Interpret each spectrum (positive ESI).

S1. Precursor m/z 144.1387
vs (> 50 %) | 144.1387 [C8H18NO+ (precursor)]
m (4–15 %) | 72.0816 [C4H10N+ (C4H8O lost)] / 74.0973 [C4H12N+ (C4H6O lost)] / 98.0971 [C6H12N+ (C2H6O lost)] / 100.1128 [C6H14N+ (C2H4O lost)]
w (≤ 4 %) | 58.0660 [C3H8N+ (C5H10O lost)] / 71.0864 / 86.0972 [C5H12N+ (C3H6O lost)] / 116.1078 [C6H14NO+ (C2H4 lost)] / 126.1283 [C8H16N+ (H2O lost)] / 129.1157
Result: Likely formula C8H17NO ([M+H]+, ion C8H18NO+). (p = 0.92). Retention time: 712 s.
Candidates for C8H17NO [M+H]+, with the chance of each: 3-(diethylamino)butan-2-one, CCN(CC)C(C)C(C)=O (26%); none of these (74%)

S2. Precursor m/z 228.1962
vs (> 50 %) | 95.0862 [C7H11+] / 109.1017 [C8H13+] / 175.1486 [C13H19+ (2 H2O + NH3 lost)]
s (15–50 %) | 55.0552 [C4H7+] / 67.0551 [C5H7+] / 69.0706 [C5H9+] / 81.0707 [C6H9+] / 83.0863 [C6H11+] / 97.1018 [C7H13+] / 119.0861 [C9H11+] / 133.1016 [C10H13+ (C3H13NO2 lost)] / 163.9408 / 193.1593 [C13H21O+ (H2O + NH3 lost)] / 228.1967 [C13H26NO2+ (precursor)]
m (4–15 %) | 93.0704 [C7H9+] / 97.0653 [C6H9O+] / 105.0709 [C8H9+] / 107.0861 [C8H11+] / 111.0809 [C7H11O+] / 123.1172 [C9H15+] / 128.9510 / 135.1174 [C10H15+ (C3H11NO2 lost)] / 137.0965 / 142.9505 / 147.1170 [C11H15+ (C2H11NO2 lost)] / 149.1330 [C11H17+ (C2H9NO2 lost)] / 151.1483 [C11H19+ (C2H7NO2 lost)] / 211.1699 [C13H23O2+ (NH3 lost)]
Result: Ion formula C13H26NO2+; adduct and structure open. (p = 1.00). Retention time: 533 s.

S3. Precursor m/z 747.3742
vs (> 50 %) | 70.0660 [C4H8N+] / 233.1290 [C13H17N2O2+]
s (15–50 %) | 86.0972 [C5H12N+] / 261.1238 [C14H17N2O3+]
m (4–15 %) | 116.0711 [C5H10NO2+] / 136.0763 [C8H10NO+] / 376.1872 [C19H26N3O5+]
w (≤ 4 %) | 109.9292 / 165.0966 / 391.3838
Result: Ion formula C39H51N6O9+; adduct and structure open. Class: Polypeptides. (p = 0.98). Retention time: 441 s.

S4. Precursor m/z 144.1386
vs (> 50 %) | 144.1387 [C8H18NO+ (precursor)]
m (4–15 %) | 72.0816 [C4H10N+ (C4H8O lost)] / 74.0972 [C4H12N+ (C4H6O lost)] / 98.0971 [C6H12N+ (C2H6O lost)] / 100.1127 [C6H14N+ (C2H4O lost)]
w (≤ 4 %) | 56.0506 [C3H6N+ (C5H12O lost)] / 58.0661 [C3H8N+ (C5H10O lost)] / 59.0614 / 70.0660 [C4H8N+ (C4H10O lost)] / 81.0707 [C6H9+ (C2H9NO lost)] / 85.0402 / 86.0972 [C5H12N+ (C3H6O lost)] / 98.0607 / 116.1073 [C6H14NO+ (C2H4 lost)] / 126.1281 [C8H16N+ (H2O lost)]
Result: Likely formula C8H17NO ([M+H]+, ion C8H18NO+). (p = 0.92). Retention time: 698 s.
Candidates for C8H17NO [M+H]+, with the chance of each: 3-(diethylamino)butan-2-one, CCN(CC)C(C)C(C)=O (26%); none of these (74%)

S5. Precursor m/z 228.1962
vs (> 50 %) | 95.0862 [C7H11+] / 109.1017 [C8H13+] / 175.1485 [C13H19+ (2 H2O + NH3 lost)]
s (15–50 %) | 55.0551 [C4H7+] / 67.0550 [C5H7+] / 69.0707 [C5H9+] / 81.0706 [C6H9+] / 83.0863 [C6H11+] / 97.1017 [C7H13+] / 119.0859 [C9H11+] / 133.1014 [C10H13+ (C3H13NO2 lost)] / 193.1591 [C13H21O+ (H2O + NH3 lost)]
m (4–15 %) | 85.0655 [C5H9O+] / 93.0705 [C7H9+] / 97.0654 [C6H9O+] / 105.0703 [C8H9+] / 107.0861 [C8H11+] / 111.0809 [C7H11O+] / 121.1016 [C9H13+] / 123.1172 [C9H15+] / 135.1171 [C10H15+ (C3H11NO2 lost)] / 137.0966 / 147.1171 [C11H15+ (C2H11NO2 lost)] / 149.1330 [C11H17+ (C2H9NO2 lost)] / 151.1483 [C11H19+ (C2H7NO2 lost)] / 163.9407 / 211.1695 [C13H23O2+ (NH3 lost)] / 228.1964 [C13H26NO2+ (precursor)]
Result: Ion formula C13H26NO2+; adduct and structure open. Class: Fatty Acyls. (p = 1.00). Retention time: 528 s.

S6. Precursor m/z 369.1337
vs (> 50 %) | 177.0550 [C10H9O3+]
s (15–50 %) | 145.0288 [C9H5O2+] / 161.0601 [C10H9O2+] / 253.0864 [C16H13O3+] / 285.1127 [C17H17O4+ (C4H4O2 lost)]
m (4–15 %) | 151.0392 [C8H7O3+] / 151.0754 [C9H11O2+] / 175.0756 [C11H11O2+] / 219.0655 [C12H11O4+] / 245.0814 [C14H13O4+] / 369.1354 [C21H21O6+ (precursor)]
w (≤ 4 %) | 136.0520 / 137.0600 [C8H9O2+] / 203.0704 [C12H11O3+] / 225.0915 [C15H13O2+] / 259.0970 [C15H15O4+]
Result: [M+H]+ of curcumin (C21H20O6); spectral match. COc1cc(C=CC(=O)CC(=O)C=Cc2ccc(O)c(OC)c2)ccc1O Could also be COc1cc(C=CC(=O)C=C(O)C=Cc2ccc(O)c(OC)c2)ccc1O. (Phenylpropanoids and polyketides > Diarylheptanoids). Retention time: 620 s.

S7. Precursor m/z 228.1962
vs (> 50 %) | 95.0862 [C7H11+] / 109.1017 [C8H13+] / 175.1485 [C13H19+ (2 H2O + NH3 lost)]
s (15–50 %) | 55.0551 [C4H7+] / 67.0551 [C5H7+] / 69.0707 [C5H9+] / 81.0707 [C6H9+] / 83.0863 [C6H11+] / 93.0706 [C7H9+] / 97.1018 [C7H13+] / 119.0860 [C9H11+] / 133.1015 [C10H13+ (C3H13NO2 lost)] / 193.1592 [C13H21O+ (H2O + NH3 lost)]
m (4–15 %) | 85.0656 [C5H9O+] / 97.0654 [C6H9O+] / 105.0706 [C8H9+] / 107.0861 [C8H11+] / 111.0811 [C7H11O+] / 121.1015 [C9H13+] / 123.1173 [C9H15+] / 135.1175 [C10H15+ (C3H11NO2 lost)] / 137.0965 / 147.1171 [C11H15+ (C2H11NO2 lost)] / 149.1328 [C11H17+ (C2H9NO2 lost)] / 151.1488 [C11H19+ (C2H7NO2 lost)] / 163.9406 / 211.1693 [C13H23O2+ (NH3 lost)] / 228.1965 [C13H26NO2+ (precursor)]
Result: Ion formula C13H26NO2+; adduct and structure open. Class: Fatty Acyls. (p = 1.00). Retention time: 523 s.

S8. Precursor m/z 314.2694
vs (> 50 %) | 95.0863 [C7H11+] / 141.1276 [C9H17O+] / 158.1179 [C8H16NO2+]
s (15–50 %) | 57.0708 [C4H9+] / 67.0552 [C5H7+] / 71.0864 [C5H11+] / 81.0707 [C6H9+] / 109.1018 [C8H13+] / 121.1014 [C9H13+] / 123.1175 [C9H15+] / 139.1123 [C9H15O+] / 141.0913 [C8H13O2+] / 156.1387 [C9H18NO+] / 159.1023 [C8H15O3+] / 183.1389 [C11H19O2+] / 279.2330 [C18H31O2+ (H2O + NH3 lost)] / 296.2580
m (4–15 %) | 69.0707 [C5H9+] / 79.0550 [C6H7+] / 93.0706 [C7H9+] / 97.1022 [C7H13+] / 111.0812 [C7H11O+] / 123.0808 [C8H11O+] / 135.1169 [C10H15+] / 173.1175 [C9H17O3+] / 233.2263 [C17H29+ (CH7NO3 lost)] / 251.2383 [C17H31O+ (CH5NO2 lost)] / 261.2220 [C18H29O+ (2 H2O + NH3 lost)]
Result: Ion formula C18H36NO3+; adduct and structure open. (p = 1.00). Retention time: 618 s.

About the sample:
Instrument: Q Exactive
Sample metadata: time: 0 h; method: C18 reverse phase, positive ESI, Q Exactive; treatment: chemical mixture added; extract: methanol-water 1:1; run type: medium control
Study: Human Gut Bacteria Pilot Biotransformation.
